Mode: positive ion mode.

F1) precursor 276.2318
276.2320 | 100 (C18H30NO+ (precursor)); 259.2057 | 75 (C18H27O+ (NH3 lost)); 241.1951 | 25 (C18H25+ (H2O + NH3 lost)); 135.1169 | 24 (C10H15+ (C8H15NO lost)); 161.1325 | 23 (C12H17+ (C6H13NO lost)); 149.1325 | 22 (C11H17+ (C7H13NO lost)); 147.1169 | 17 (C11H15+ (C7H15NO lost)); 175.1481 | 16 (C13H19+ (C5H11NO lost)); 121.1011 | 12 (C9H13+ (C9H17NO lost)); 133.1012 | 10 (C10H13+ (C8H17NO lost)); 163.1481 | 9 (C12H19+ (C6H11NO lost)); 231.2108 | 8 (C17H27+ (CH3NO lost)); 159.1168 | 7 (C12H15+ (C6H15NO lost)); 107.0854 | 6 (C8H11+ (C10H19NO lost)); 119.0855 | 6 (C9H11+ (C9H19NO lost)); 217.1951 | 5 (C16H25+ (C2H5NO lost)); 177.1274 | 5 (C12H17O+ (C6H13N lost)); 173.1325 | 5 (C13H17+ (C5H13NO lost)); 185.1325 | 5; 145.1013 | 4 (C11H13+ (C7H17NO lost)); 163.1119 | 4 (C11H15O+ (C7H15N lost)); 93.0696 | 4 (C7H9+ (C11H21NO lost))
Annotation: The ion is C18H30NO+. Retention 9.3 min.

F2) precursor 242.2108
225.1848 | 100 (C14H25O2+ (NH3 lost)); 189.1638 | 64 (C14H21+ (2 H2O + NH3 lost)); 207.1743 | 54 (C14H23O+ (H2O + NH3 lost)); 242.2117 | 38 (C14H28NO2+ (precursor)); 109.1010 | 27 (C8H13+ (C6H15NO2 lost)); 179.1794 | 26 (C13H23+ (CH5NO2 lost)); 123.1167 | 25 (C9H15+ (C5H13NO2 lost)); 99.0801 | 22 (C6H11O+ (C8H17NO lost)); 197.1900 | 21 (C13H25O+ (CH3NO lost)); 95.0851 | 15 (C7H11+ (C7H17NO2 lost)); 97.1010 | 15 (C7H13+ (C7H15NO2 lost)); 133.1013 | 11 (C10H13+ (C4H15NO2 lost)); 224.2004 | 7 (C14H26NO+ (H2O lost)); 151.1116 | 6; 137.0959 | 6; 228.0885 | 6; 165.1636 | 6 (C12H21+ (C2H7NO2 lost)); 111.1168 | 5 (C8H15+ (C6H13NO2 lost)); 214.2158 | 5 (C13H28NO+ (CO lost)); 121.1014 | 5 (C9H13+ (C5H15NO2 lost)); 225.1162 | 5; 111.0803 | 5 (C7H11O+ (C7H17NO lost))
Annotation: The ion is C14H28NO2+. Retention 8.2 min.

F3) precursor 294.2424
277.2164 | 100 (C18H29O2+ (NH3 lost)); 179.1431 | 40 (C12H19O+ (C6H13NO lost)); 294.2429 | 37 (C18H32NO2+ (precursor)); 168.1383 | 12 (C10H18NO+ (C8H14O lost)); 127.1118 | 11 (C8H15O+ (C10H17NO lost)); 151.1118 | 10 (C10H15O+ (C8H17NO lost)); 259.2058 | 10 (C18H27O+ (H2O + NH3 lost)); 133.1013 | 8 (C10H13+ (C8H19NO2 lost)); 249.2216 | 7 (C17H29O+ (CH3NO lost)); 193.1589 | 6 (C13H21O+ (C5H11NO lost)); 231.2109 | 6 (C17H27+ (CH5NO2 lost)); 165.1276 | 5 (C11H17O+ (C7H15NO lost)); 109.1010 | 5 (C8H13+ (C10H19NO2 lost)); 167.1433 | 3; 276.2322 | 3; 241.1952 | 3; 137.0598 | 3; 135.0806 | 3; 156.1021 | 3; 147.1169 | 3; 161.1327 | 2; 121.1011 | 2
Annotation: The ion is C18H32NO2+. Retention 8.5 min.

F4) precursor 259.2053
259.2056 | 100 (C18H27O+ (precursor)); 241.1950 | 12 (C18H25+ (H2O lost)); 161.1325 | 6 (C12H17+ (C6H10O lost)); 147.1169 | 6 (C11H15+ (C7H12O lost)); 175.1482 | 5 (C13H19+ (C5H8O lost)); 159.1169 | 4 (C12H15+ (C6H12O lost)); 133.1013 | 4 (C10H13+ (C8H14O lost)); 171.1169 | 3 (C13H15+ (C5H12O lost)); 145.1013 | 3 (C11H13+ (C7H14O lost)); 185.1328 | 3 (C14H17+ (C4H10O lost)); 173.1326 | 3 (C13H17+ (C5H10O lost)); 149.0598 | 3; 119.0855 | 2 (C9H11+ (C9H16O lost)); 231.2107 | 2 (C17H27+ (CO lost)); 203.1069 | 2; 105.0698 | 2 (C8H9+ (C10H18O lost)); 217.1594 | 2 (C15H21O+ (C3H6 lost)); 131.0855 | 2 (C10H11+ (C8H16O lost)); 199.1477 | 2 (C15H19+ (C3H8O lost)); 189.1275 | 2 (C13H17O+ (C5H10 lost)); 241.1586 | 2; 135.0806 | 2 (C9H11O+ (C9H16 lost))
Annotation: The ion is C18H27O+. Retention 9.1 min.

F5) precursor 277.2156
277.2146 | 100 (C18H29O2+ (precursor)); 149.0598 | 6 (C9H9O2+ (C9H20 lost)); 151.1117 | 5 (C10H15O+ (C8H14O lost)); 259.2057 | 4 (C18H27O+ (H2O lost)); 221.1535 | 4 (C14H21O2+ (C4H8 lost)); 165.1275 | 3 (C11H17O+ (C7H12O lost)); 135.1166 | 3 (C10H15+ (C8H14O2 lost)); 149.1325 | 3 (C11H17+ (C7H12O2 lost)); 249.2226 | 2; 260.2104 | 2; 121.1007 | 2 (C9H13+ (C9H16O2 lost)); 133.1015 | 2 (C10H13+ (C8H16O2 lost)); 147.1163 | 2 (C11H15+ (C7H14O2 lost)); 207.1383 | 2 (C13H19O2+ (C5H10 lost)); 137.0961 | 2 (C9H13O+ (C9H16O lost))
Annotation: The ion is C18H29O2+. Retention 7.6 min.

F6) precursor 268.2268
251.2005 | 100 (C16H27O2+ (NH3 lost)); 268.2270 | 30 (C16H30NO2+ (precursor)); 233.1899 | 26 (C16H25O+ (H2O + NH3 lost)); 135.1168 | 20 (C10H15+ (C6H15NO2 lost)); 99.0802 | 20 (C6H11O+ (C10H19NO lost)); 153.1274 | 15 (C10H17O+ (C6H13NO lost)); 113.0959 | 14 (C7H13O+ (C9H17NO lost)); 215.1795 | 14 (C16H23+ (2 H2O + NH3 lost)); 121.1010 | 13 (C9H13+ (C7H17NO2 lost)); 95.0852 | 12 (C7H11+ (C9H19NO2 lost)); 119.0855 | 12 (C9H11+ (C7H19NO2 lost)); 109.1010 | 11 (C8H13+ (C8H17NO2 lost)); 167.1430 | 11 (C11H19O+ (C5H11NO lost)); 141.0911 | 10 (C8H13O2+ (C8H17N lost)); 205.1954 | 9 (C15H25+ (CH5NO2 lost)); 223.2056 | 8 (C15H27O+ (CH3NO lost)); 149.1324 | 7 (C11H17+ (C5H13NO2 lost)); 123.1168 | 6 (C9H15+ (C7H15NO2 lost)); 137.0962 | 6 (C9H13O+ (C7H17NO lost)); 147.1168 | 5 (C11H15+ (C5H15NO2 lost)); 133.1011 | 5 (C10H13+ (C6H17NO2 lost)); 139.1116 | 4
Annotation: The ion is C16H30NO2+. Retention 9.0 min.

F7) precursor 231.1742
231.1740 | 100 (C16H23O+ (precursor)); 175.1117 | 23 (C12H15O+ (C4H8 lost)); 135.0803 | 11 (C9H11O+ (C7H12 lost)); 189.1272 | 8 (C13H17O+ (C3H6 lost)); 161.0960 | 7 (C11H13O+ (C5H10 lost)); 109.1009 | 5 (C8H13+ (C8H10O lost)); 149.0959 | 5 (C10H13O+ (C6H10 lost)); 147.0804 | 5 (C10H11O+ (C6H12 lost)); 203.1427 | 4 (C14H19O+ (C2H4 lost)); 133.0648 | 2 (C9H9O+ (C7H14 lost)); 203.1067 | 2; 107.0488 | 1 (C7H7O+ (C9H16 lost)); 175.1474 | 1; 135.1167 | 1; 189.0898 | 1; 161.1328 | 1; 213.1273 | 1; 95.0848 | 1; 147.1162 | 1; 188.1199 | 1
Annotation: The ion is C16H23O+. Retention 9.5 min.

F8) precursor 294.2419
277.2163 | 100 (C18H29O2+ (NH3 lost)); 294.2423 | 71 (C18H32NO2+ (precursor)); 179.1431 | 23 (C12H19O+ (C6H13NO lost)); 259.2056 | 10 (C18H27O+ (H2O + NH3 lost)); 249.2215 | 5 (C17H29O+ (CH3NO lost)); 276.2315 | 4; 151.1117 | 4; 241.1953 | 4; 121.1011 | 3; 133.1013 | 3; 165.1277 | 3; 135.1169 | 3; 168.1383 | 3; 187.1484 | 3; 147.1167 | 3; 139.1118 | 3; 153.1274 | 3; 231.2103 | 3; 149.1324 | 2; 175.1481 | 2; 109.1011 | 2; 193.1590 | 2
Annotation: The ion is C18H32NO2+. Retention 9.6 min.

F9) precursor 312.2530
277.2162 | 100 (C18H29O2+ (H2O + NH3 lost)); 295.2271 | 57 (C18H31O3+ (NH3 lost)); 128.9537 | 33; 294.2430 | 28 (C18H32NO2+ (H2O lost)); 165.0539 | 18; 226.9053 | 16; 271.1664 | 14; 241.1972 | 12; 121.1005 | 11 (C9H13+ (C9H21NO3 lost)); 109.1006 | 11 (C8H13+); 165.1279 | 10 (C11H17O+ (C7H17NO2 lost)); 259.2059 | 10 (C18H27O+ (2 H2O + NH3 lost)); 149.1331 | 9 (C11H17+ (C7H17NO3 lost)); 249.2228 | 9; 267.1955 | 8 (C16H27O3+ (C2H7N lost)); 179.1448 | 8; 147.1165 | 8 (C11H15+ (C7H19NO3 lost)); 184.1324 | 7 (C10H18NO2+ (C8H16O lost)); 93.0702 | 6 (C7H9+); 203.8836 | 6; 93.9286 | 6
Annotation: The ion is C18H34NO3+. Retention 8.6 min.

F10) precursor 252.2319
252.2320 | 100 (C16H30NO+ (precursor)); 235.2056 | 70 (C16H27O+ (NH3 lost)); 217.1951 | 64 (C16H25+ (H2O + NH3 lost)); 95.0852 | 15 (C7H11+ (C9H19NO lost)); 137.1325 | 12 (C10H17+ (C6H13NO lost)); 109.1010 | 11 (C8H13+ (C8H17NO lost)); 151.1481 | 9 (C11H19+ (C5H11NO lost)); 123.1168 | 9 (C9H15+ (C7H15NO lost)); 133.1012 | 9 (C10H13+ (C6H17NO lost)); 135.1169 | 9 (C10H15+ (C6H15NO lost)); 193.1952 | 8 (C14H25+ (C2H5NO lost)); 147.1169 | 8; 161.1323 | 8; 121.1010 | 8 (C9H13+ (C7H17NO lost)); 220.1121 | 7; 114.0912 | 6 (C6H12NO+ (C10H18 lost)); 128.1069 | 6 (C7H14NO+ (C9H16 lost)); 142.1227 | 6 (C8H16NO+ (C8H14 lost)); 175.1481 | 5 (C13H19+ (C3H11NO lost)); 97.1009 | 5 (C7H13+ (C9H17NO lost)); 119.0854 | 5 (C9H11+ (C7H19NO lost)); 156.1384 | 4 (C9H18NO+ (C7H12 lost))
Annotation: The ion is C16H30NO+. Likely class: Fatty Acyls. Retention 9.3 min.

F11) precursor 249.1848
249.1850 | 100 (C16H25O2+ (precursor)); 135.0805 | 26 (C9H11O+ (C7H14O lost)); 175.1119 | 22 (C12H15O+ (C4H10O lost)); 151.0754 | 13 (C9H11O2+ (C7H14 lost)); 193.1225 | 12 (C12H17O2+ (C4H8 lost)); 149.0962 | 12 (C10H13O+ (C6H12O lost)); 231.1745 | 9 (C16H23O+ (H2O lost)); 109.1011 | 7 (C8H13+ (C8H12O2 lost)); 127.0754 | 5 (C7H11O2+ (C9H14 lost)); 163.1119 | 5 (C11H15O+ (C5H10O lost)); 189.1277 | 4 (C13H17O+ (C3H8O lost)); 147.0806 | 4 (C10H11O+ (C6H14O lost)); 179.1067 | 4 (C11H15O2+ (C5H10 lost)); 165.0911 | 3 (C10H13O2+ (C6H12 lost)); 161.0963 | 3 (C11H13O+ (C5H12O lost)); 177.1275 | 3 (C12H17O+ (C4H8O lost)); 231.1382 | 3; 107.0490 | 2 (C7H7O+ (C9H18O lost)); 149.0598 | 2 (C9H9O2+ (C7H16 lost)); 191.1431 | 1 (C13H19O+ (C3H6O lost)); 203.1433 | 1 (C14H19O+ (C2H6O lost)); 123.0805 | 1 (C8H11O+ (C8H14O lost))
Annotation: The ion is C16H25O2+. Retention 8.7 min.

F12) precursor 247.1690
247.1690 | 100 (C16H23O2+ (precursor)); 191.1066 | 29 (C12H15O2+ (C4H8 lost)); 229.1586 | 14 (C16H21O+ (H2O lost)); 135.0804 | 10 (C9H11O+ (C7H12O lost)); 189.1275 | 8 (C13H17O+ (C3H6O lost)); 149.0961 | 7 (C10H13O+ (C6H10O lost)); 149.0598 | 6 (C9H9O2+ (C7H14 lost)); 163.1118 | 6 (C11H15O+ (C5H8O lost)); 201.1274 | 5 (C14H17O+ (C2H6O lost)); 219.1745 | 5 (C15H23O+ (CO lost)); 219.1380 | 5 (C14H19O2+ (C2H4 lost)); 175.1117 | 4 (C12H15O+ (C4H8O lost)); 177.0910 | 4 (C11H13O2+ (C5H10 lost)); 191.1431 | 4 (C13H19O+ (C3H4O lost)); 163.0753 | 4 (C10H11O2+ (C6H12 lost)); 187.1119 | 4 (C13H15O+ (C3H8O lost)); 147.0804 | 3 (C10H11O+ (C6H12O lost)); 229.1016 | 3; 173.0960 | 3 (C12H13O+ (C4H10O lost)); 161.0959 | 3 (C11H13O+ (C5H10O lost)); 173.1324 | 2 (C13H17+ (C3H6O2 lost)); 159.0804 | 2 (C11H11O+ (C5H12O lost))
Annotation: The ion is C16H23O2+. Retention 9.9 min.

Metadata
Organism: Homo sapiens
Mass spectrometer: LTQ Orbitrap Velos
Material: Calu-3 2B4 cells
Method: lipidomics, positive mode
Treatment: MERS-CoV delta16 mutant infection
Time: 18 hours
Study: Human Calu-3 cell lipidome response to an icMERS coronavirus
